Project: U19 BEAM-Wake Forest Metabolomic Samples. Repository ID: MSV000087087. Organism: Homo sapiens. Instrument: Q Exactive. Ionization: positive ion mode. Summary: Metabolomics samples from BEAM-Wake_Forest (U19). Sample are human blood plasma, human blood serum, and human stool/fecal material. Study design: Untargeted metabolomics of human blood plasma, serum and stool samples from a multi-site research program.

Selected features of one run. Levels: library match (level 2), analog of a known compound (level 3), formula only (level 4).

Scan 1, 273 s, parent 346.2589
67.0546:9[C5H7+] 81.0700:17[C6H9+] 93.0699:7[C7H9+] 95.0855:17[C7H11+] 97.1012:6[C7H13+] 109.1013:13[C8H13+] 121.1014:7[C9H13+] 123.1170:14[C9H15+] 125.0963:6[C8H13O+] 139.1119:8[C9H15O+] 155.1065:8[C9H15O2+] 247.2056:13[C17H27O+ (CH9NO4 lost)] 265.2162:100[C17H29O2+ (CH7NO3 lost)] 266.2198:23 275.2007:9[C18H27O2+ (H9NO3 lost)] 293.2111:40[C18H29O3+ (2 H2O + NH3 lost)] 294.2140:10 311.2217:21[C18H31O4+ (H2O + NH3 lost)]
ID: Likely formula C18H32O5 ([M+NH4]+, ion C18H36NO5+).

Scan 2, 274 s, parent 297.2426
57.0703:66[C4H9+] 67.0546:73[C5H7+] 69.0702:44[C5H9+] 71.0858:27[C5H11+] 79.0543:27[C6H7+] 81.0700:98[C6H9+] 83.0856:62[C6H11+] 87.0441:40[C4H7O2+] 93.0699:48[C7H9+] 95.0856:100[C7H11+] 97.1012:27[C7H13+] 107.0856:39[C8H11+] 109.1013:53[C8H13+] 121.1014:47[C9H13+] 123.1170:36[C9H15+] 127.1119:38[C8H15O+] 135.1171:43[C10H15+] 279.2317:36[C18H31O2+ (H2O lost)]
ID: Composition C18H33O3+; not identified further.

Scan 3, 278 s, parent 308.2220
81.0702:16[C6H9+] 91.8882:18 105.0700:15[C8H9+] 109.1014:83[C8H13+] 123.0806:24[C8H11O+] 127.1120:61[C8H15O+] 134.0968:100[C9H12N+] 135.1000:15 147.1171:22[C11H15+] 149.1326:16[C11H17+] 151.1120:20[C10H15O+] 191.1433:22[C13H19O+] 193.1226:15[C12H17O2+] 209.1543:37[C13H21O2+ (C5H9NO lost)] 227.1642:40[C13H23O3+ (C5H7N lost)] 290.2119:23[C18H28NO2+ (H2O lost)] 291.1955:55[C18H27O3+ (NH3 lost)] 308.2218:17[C18H30NO3+ (precursor)]
ID: Composition C18H30NO3+; not identified further.

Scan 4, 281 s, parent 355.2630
81.0701:8[C6H9+] 95.0855:7[C7H11+] 107.0857:8[C8H11+] 109.1013:8[C8H13+] 121.1013:8[C9H13+] 135.1171:7[C10H15+] 145.1014:51[C11H13+] 146.1049:7 147.1171:8[C11H15+] 149.1327:25[C11H17+] 199.1489:11[C15H19+] 213.1641:8[C16H21+] 215.1796:6[C16H23+] 259.1695:7[C17H23O2+ (C7H12 lost)] 309.2578:100[C23H33+ (CH2O2 lost)] 310.2612:25 337.2525:15[C24H33O+ (H2O lost)] 355.2633:68[C24H35O2+ (precursor)]
ID: Composition C24H35O2+; not identified further. Class: Steroids and steroid derivatives.

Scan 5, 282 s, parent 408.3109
109.1013:7[C8H13+] 145.1014:37[C11H13+] 147.1170:8[C11H15+] 149.1326:14[C11H17+] 199.1487:7[C15H19+] 201.1642:9[C15H21+] 215.1795:11[C16H23+] 245.1537:7 309.2577:100[C23H33+ (CH9NO4 lost)] 310.2611:28 319.2421:7 337.2525:23[C24H33O+ (H9NO3 lost)] 338.2560:7 355.2632:68[C24H35O2+ (2 H2O + NH3 lost)] 356.2665:21 373.2738:64[C24H37O3+ (H2O + NH3 lost)] 374.2772:19 391.2844:17[C24H39O4+ (NH3 lost)]
ID: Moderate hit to 12-Ketolithocholic acid, CC(CCC(=O)O)C1CCC2C3CCC4CC(O)CCC4(C)C3CC(=O)C12C; C24H38O4 as [M+NH4]+. The formula is firmer than the structure. Belongs to Lipids and lipid-like molecules / Steroids and steroid derivatives.

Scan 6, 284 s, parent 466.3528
109.1014:13[C8H13+] 133.1014:12[C10H13+] 143.0859:22[C11H11+] 145.1013:33[C11H13+] 159.1169:12[C12H15+] 169.1013:13[C13H13+] 197.1328:14[C15H17+] 225.1643:14[C17H21+] 251.1792:13[C19H23+] 287.2005:25 295.2062:11 313.2160:25 377.2838:29[C27H37O+ (H11NO4 lost)] 395.2946:100[C27H39O2+ (H9NO3 lost)] 396.2971:34 413.3051:52[C27H41O3+ (2 H2O + NH3 lost)] 414.3105:11 431.3153:16[C27H43O4+ (H2O + NH3 lost)]
ID: Likely formula C27H44O5 ([M+NH4]+, ion C27H48NO5+).
Candidates for C27H44O5 [M+NH4]+, with the chance of each: 3alpha,12alpha-Dihydroxy-7-oxo-5beta-cholestan-26-oic acid, CC(CCCC(C)C1CCC2C3C(=O)CC4CC(O)CCC4(C)C3CC(O)C12C)C(=O)O: 0.15; CC1(C)CCC(C(C)(O)C2CCC3(O)C4=CCC5CC(O)C(O)CC5(C)C4CCC23C)O1: 0.04; none of these: 0.81

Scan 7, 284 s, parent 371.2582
119.0858:9[C9H11+] 133.1015:11[C10H13+] 145.1015:46[C11H13+] 147.1171:100[C11H15+] 148.1205:12 159.1170:9[C12H15+] 161.1324:11[C12H17+] 197.1330:9[C15H17+] 199.1486:14[C15H19+] 211.1485:9[C16H19+] 213.1641:11[C16H21+] 307.2419:15[C23H31+ (CH2O2 + H2O lost)] 309.2579:13[C23H33+ (CH2O3 lost)] 325.2527:76[C23H33O+ (CH2O2 lost)] 326.2559:25 335.2372:9[C24H31O+ (2 H2O lost)] 353.2479:16[C24H33O2+ (H2O lost)] 371.2582:23[C24H35O3+ (precursor)]
ID: Composition C24H35O3+; not identified further. Class: Steroids and steroid derivatives.

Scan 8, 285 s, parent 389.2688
145.1014:47[C11H13+] 147.1170:73[C11H15+] 149.0234:25[C8H5O3+] 159.1168:11[C12H15+] 161.1324:12[C12H17+] 199.1485:15[C15H19+] 213.1640:16[C16H21+] 307.2420:13[C23H31+ (CH6O4 lost)] 309.2577:59[C23H33+ (CH4O4 lost)] 325.2526:100[C23H33O+ (CH2O2 + H2O lost)] 326.2560:28 335.2368:12[C24H31O+ (3 H2O lost)] 337.2527:14 353.2476:26[C24H33O2+ (2 H2O lost)] 355.2633:36 371.2581:58[C24H35O3+ (H2O lost)] 372.2615:17 373.2740:16
ID: Composition C24H37O4+; not identified further. Class: Steroids and steroid derivatives.

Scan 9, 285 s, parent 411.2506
89.0597:4 152.9948:4 162.9793:5 180.9899:45 237.0524:6 255.0628:3[C13H12NaO4+] 293.1151:2 311.1257:2[C17H20NaO4+] 367.1880:2[C21H28NaO4+ (C3H8 lost)] 411.2507:100[C24H36NaO4+ (precursor)]
ID: Composition C24H36NaO4+; not identified further. Class: Steroids and steroid derivatives. Another ion of the same compound would help confirm this.

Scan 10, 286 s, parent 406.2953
145.1015:14[C11H13+] 147.1171:37[C11H15+] 161.1325:5[C12H17+] 165.1275:5[C11H17O+] 199.1486:5[C15H19+] 213.1641:5[C16H21+] 307.2420:8[C23H31+ (CH9NO4 lost)] 309.2577:6[C23H33+ (CH7NO4 lost)] 325.2527:73[C23H33O+ (CH7NO3 lost)] 326.2560:20 335.2369:8[C24H31O+ (H9NO3 lost)] 353.2477:20[C24H33O2+ (2 H2O + NH3 lost)] 354.2510:5 355.2635:7 371.2581:100[C24H35O3+ (H2O + NH3 lost)] 372.2616:28 389.2687:18[C24H37O4+ (NH3 lost)] 390.2724:5
ID: Composition C24H40NO4+; not identified further. Class: Steroids and steroid derivatives.

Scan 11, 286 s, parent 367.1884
134.9845:7[C3H4O4P+] 152.9949:19[C3H6O5P+] 162.9791:17[C4H4O5P+] 180.9899:100[C4H6O6P+] 237.0522:7[C8H14O6P+] 255.0629:4[C8H16O7P+]
ID: Likely formula C16H31O7P ([M+H]+, ion C16H32O7P+).
Candidates for C16H31O7P [M+H]+, with the chance of each: CCCCOC(=O)CC(C(=O)O)P(=O)(OCCCC)OCCCC (in silico): 0.07; CCCCOC(=O)CC(C(=O)OCCCC)P(=O)(OCC)OCC (in silico): 0.05; none of these: 0.88

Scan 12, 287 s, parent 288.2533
60.0448:7 70.0654:7[C4H8N+] 81.0701:4[C6H9+] 88.0758:43[C4H10NO+] 90.9767:17 95.0856:6[C7H11+] 106.0864:100[C4H12NO2+] 220.9346:5 227.2005:15[C14H27O2+ (C2H7NO lost)] 270.2794:13 288.2537:16[C16H34NO3+ (precursor)]
ID: [M+H]+ of C16H33NO3. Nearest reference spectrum Lauryl diethanolamide, CCCCCCCCCCCC(=O)N(CCO)CCO; the fit is partial, so an isomer is as likely. Chain, branch and double-bond positions are not determined.

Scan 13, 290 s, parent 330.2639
67.0546:82[C5H7+] 69.0702:41[C5H9+] 79.0545:31[C6H7+] 81.0700:100[C6H9+] 83.0856:34[C6H11+] 93.0699:59[C7H9+] 95.0856:62[C7H11+] 98.9842:48 107.0857:40[C8H11+] 109.1013:74[C8H13+] 121.1014:38[C9H13+] 135.1172:33[C10H15+] 149.0599:37[C9H9O2+] 155.1067:47[C9H15O2+] 173.1175:46[C9H17O3+] 277.2164:67[C18H29O2+ (2 H2O + NH3 lost)] 279.2322:43 295.2270:33[C18H31O3+ (H2O + NH3 lost)]
ID: Likely formula C18H32O4 ([M+NH4]+, ion C18H36NO4+).

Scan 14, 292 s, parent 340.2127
71.0858:7[C5H11+] 93.0700:4[C7H9+] 95.0856:6[C7H11+] 99.0804:5[C6H11O+] 139.0758:6[C8H11O2+] 179.1070:6[C11H15O2+] 207.1019:4[C12H15O3+] 221.1176:5[C13H17O3+] 259.1693:100[C17H23O2+ (CH7NO3 lost)] 260.1727:27 287.1642:12[C18H23O3+ (2 H2O + NH3 lost)] 305.1744:11[C18H25O4+ (H2O + NH3 lost)] 323.1849:5[C18H27O5+ (NH3 lost)]
ID: Likely formula C18H26O5 ([M+NH4]+, ion C18H30NO5+).

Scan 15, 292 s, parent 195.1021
73.0286:12[C3H5O2+] 81.0700:10[C6H9+] 83.9300:11 89.0598:68 95.0492:78[C6H7O+] 113.9638:53 123.0806:12[C8H11O+ (C3H4O2 lost)] 125.9645:18 126.9721:11 131.9512:18 131.9745:10 133.0862:15 135.0444:9[C8H7O2+ (C3H8O lost)] 149.0599:24[C9H9O2+ (C2H6O lost)] 149.9616:16 167.0704:100[C9H11O3+ (C2H4 lost)] 168.0739:11 172.9778:17
ID: Likely formula C11H14O3 ([M+H]+, ion C11H15O3+).
Candidates for C11H14O3 [M+H]+, with the chance of each: Ethyl 4-ethoxybenzoate, CCOC(=O)c1ccc(OCC)cc1: 0.46; none of these: 0.54

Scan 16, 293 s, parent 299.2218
57.0704:25[C4H9+] 67.0546:21[C5H7+] 69.0701:25[C5H9+] 71.0858:39[C5H11+] 81.0701:36[C6H9+] 83.0856:25[C6H11+] 89.0598:100 95.0855:33[C7H11+] 97.1012:22[C7H13+] 109.1014:30[C8H13+] 133.0862:57 151.1118:24[C10H15O+] 164.9204:39 186.9123:20 263.2003:47[C17H27O2+ (2 H2O lost)] 281.2112:100[C17H29O3+ (H2O lost)] 282.2793:41 283.1753:50
ID: Likely formula C17H30O4 ([M+H]+, ion C17H31O4+).

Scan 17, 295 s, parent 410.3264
81.0700:9[C6H9+] 95.0855:7[C7H11+] 107.0857:7[C8H11+] 109.1013:8[C8H13+] 121.1015:8[C9H13+] 135.1172:11[C10H15+] 147.1173:10[C11H15+] 149.1325:9[C11H17+] 161.1326:8[C12H17+] 175.1484:8[C13H19+] 195.1384:10[C12H19O2+] 215.1797:12[C16H23+] 221.1535:9[C14H21O2+] 243.2105:7 247.1694:7 339.2683:16[C24H35O+ (H9NO3 lost)] 357.2788:100[C24H37O2+ (2 H2O + NH3 lost)] 358.2822:28
ID: C24H40O4, seen as [M+NH4]+. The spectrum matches Deoxycholic acid, CC(CCC(=O)O)C1CCC2C3CCC4CC(O)CCC4(C)C3CC(O)C12C (MSI level 2). Alternative with the same formula: ChenoDeoxyCholic acid (CC(CCC(=O)O)C1CCC2C3C(O)CC4CC(O)CCC4(C)C3CCC12C). Belongs to Lipids and lipid-like molecules > Steroids and steroid derivatives.

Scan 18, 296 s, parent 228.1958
67.0545:26[C5H7+] 69.0702:35[C5H9+] 81.0700:53[C6H9+] 83.0856:49[C6H11+] 85.0649:17[C5H9O+] 93.0700:17[C7H9+] 95.0855:100[C7H11+] 97.1012:29[C7H13+] 109.1014:65[C8H13+] 119.0858:17[C9H11+] 121.1014:15[C9H13+] 133.1015:17[C10H13+ (C3H13NO2 lost)] 147.1171:20[C11H15+ (C2H11NO2 lost)] 149.0598:19 151.1483:16[C11H19+ (C2H7NO2 lost)] 175.1485:56[C13H19+ (2 H2O + NH3 lost)] 193.1594:18[C13H21O+ (H2O + NH3 lost)] 212.0657:15
ID: Composition C13H26NO2+; not identified further. Class: Fatty Acyls.

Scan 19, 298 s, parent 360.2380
67.0546:25[C5H7+] 81.0701:33[C6H9+] 95.0856:32[C7H11+] 107.0857:42[C8H11+] 109.1013:72[C8H13+] 123.0807:32[C8H11O+] 125.0964:55[C8H13O+] 133.1015:100[C10H13+] 151.0755:51[C9H11O2+] 151.1120:69[C10H15O+] 155.1069:38[C9H15O2+] 163.1120:20[C11H15O+] 169.1224:36[C10H17O2+] 173.1177:29[C9H17O3+] 197.1184:21[C11H17O3+] 215.1279:46[C11H19O4+] 227.1276:36[C12H19O4+] 325.2022:19[C18H29O5+ (H2O + NH3 lost)]
ID: Composition C18H34NO6+; not identified further.

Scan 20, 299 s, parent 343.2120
67.0545:20[C5H7+] 69.0703:20[C5H9+] 81.0701:23[C6H9+] 83.0856:21[C6H11+] 89.0598:100[C4H9O2+] 95.0855:37[C7H11+] 107.0857:20[C8H11+] 109.1013:63[C8H13+] 125.0963:30[C8H13O+] 133.0862:59[C6H13O3+] 133.1016:40[C10H13+] 151.1120:46[C10H15O+] 155.1068:27[C9H15O2+] 163.0756:20[C10H11O2+] 173.1174:19[C9H17O3+] 175.0966:18[C8H15O4+] 227.1280:26[C12H19O4+] 327.2011:19
ID: Likely formula C18H30O6 ([M+H]+, ion C18H31O6+).

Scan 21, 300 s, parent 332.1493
105.0335:10[C7H5O+ benzoyl] 149.0597:100[C9H9O2+ (piece *CCOC(=O)c1ccccc1)] 150.0629:11
ID: Best structure, with high confidence: Diethylene glycol dibenzoate, O=C(OCCOCCOC(=O)c1ccccc1)c1ccccc1 (C18H18O5, [M+NH4]+). Class: Benzene and substituted derivatives.
Candidates for C18H18O5 [M+NH4]+, with the chance of each: Diethylene glycol dibenzoate, O=C(OCCOCCOC(=O)c1ccccc1)c1ccccc1: 0.97; none of these: 0.03

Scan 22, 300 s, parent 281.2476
55.0547:40[C4H7+] 57.0704:51[C4H9+] 67.0546:23[C5H7+] 69.0702:96[C5H9+] 71.0858:41[C5H11+] 81.0700:66[C6H9+] 83.0856:100[C6H11+] 95.0856:76[C7H11+] 97.1012:83[C7H13+] 107.0855:31[C8H11+] 109.1013:48[C8H13+] 111.1171:32[C8H15+] 119.0858:24[C9H11+] 121.1013:24[C9H13+] 123.1171:25[C9H15+] 133.1015:36[C10H13+] 161.1326:23 245.2267:32[C18H29+ (2 H2O lost)]
ID: Composition C18H33O2+; not identified further. Class: Fatty Acyls.

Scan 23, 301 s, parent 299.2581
57.0704:70[C4H9+] 67.0546:38[C5H7+] 69.0702:73[C5H9+] 71.0858:55[C5H11+] 81.0700:86[C6H9+] 83.0856:81[C6H11+] 89.0597:100 95.0855:83[C7H11+] 97.1012:74[C7H13+] 107.0857:27[C8H11+] 109.1013:49[C8H13+] 121.1013:25[C9H13+] 123.1172:41[C9H15+] 133.0862:54 133.1017:24[C10H13+] 147.1171:26[C11H15+] 245.2261:33[C18H29+ (3 H2O lost)] 283.1750:34
ID: Composition C18H35O3+; not identified further.

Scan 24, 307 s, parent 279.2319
55.0547:23[C4H7+] 57.0704:100[C4H9+] 67.0546:59[C5H7+] 69.0702:53[C5H9+] 71.0858:34[C5H11+] 81.0700:84[C6H9+] 83.0856:42[C6H11+] 93.0700:39[C7H9+] 95.0856:74[C7H11+] 97.1012:36[C7H13+] 107.0856:36[C8H11+] 109.1013:56[C8H13+] 121.1014:32[C9H13+] 123.1170:29[C9H15+] 127.1119:35[C8H15O+] 133.1014:23[C10H13+] 135.1171:46[C10H15+] 279.2318:57[C18H31O2+ (precursor)]
ID: Composition C18H31O2+; not identified further.

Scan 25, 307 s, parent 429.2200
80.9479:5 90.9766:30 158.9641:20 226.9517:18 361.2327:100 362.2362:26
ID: Not annotated.

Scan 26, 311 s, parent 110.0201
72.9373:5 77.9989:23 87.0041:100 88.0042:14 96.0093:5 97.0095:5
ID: No confident match or formula.

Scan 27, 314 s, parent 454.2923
57.0704:16[C4H9+] 62.0605:14[C2H8NO+] 69.0703:8[C5H9+] 71.0858:13[C5H11+] 81.0700:10[C6H9+] 83.0856:11[C6H11+] 85.1012:12[C6H13+] 89.0598:29[C4H9O2+] 95.0856:10[C7H11+] 98.9844:8[H4O4P+] 109.1015:8[C8H13+] 121.1014:7[C9H13+] 125.0964:8[C8H13O+] 133.0862:22[C6H13O3+] 155.0104:20[C3H8O5P+] 282.2792:7[C18H36NO+] 313.2738:100[C19H37O3+] 314.2780:14
ID: Fragments are those of a lysophosphatidylethanolamine. Mass fits LPE 16:0, C21H44NO7P, as [M+H]+.

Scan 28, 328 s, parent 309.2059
57.0704:27[C4H9+] 69.0702:18[C5H9+] 71.0859:15[C5H11+] 79.0543:24[C6H7+] 81.0700:19[C6H9+] 83.0857:17[C6H11+] 90.9767:16 109.1013:16[C8H13+] 125.0599:21[C7H9O2+] 147.0808:12[C10H11O+] 165.0911:19[C10H13O2+] 179.1069:16[C11H15O2+] 193.1230:42[C12H17O2+] 245.1900:100[C17H25O+ (CH2O2 + H2O lost)] 246.1933:23 291.1954:80[C18H27O3+ (H2O lost)] 292.1987:15 293.2107:11
ID: Composition C18H29O4+; not identified further.

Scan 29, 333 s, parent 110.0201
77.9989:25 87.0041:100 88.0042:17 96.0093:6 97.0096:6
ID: No confident match or formula.
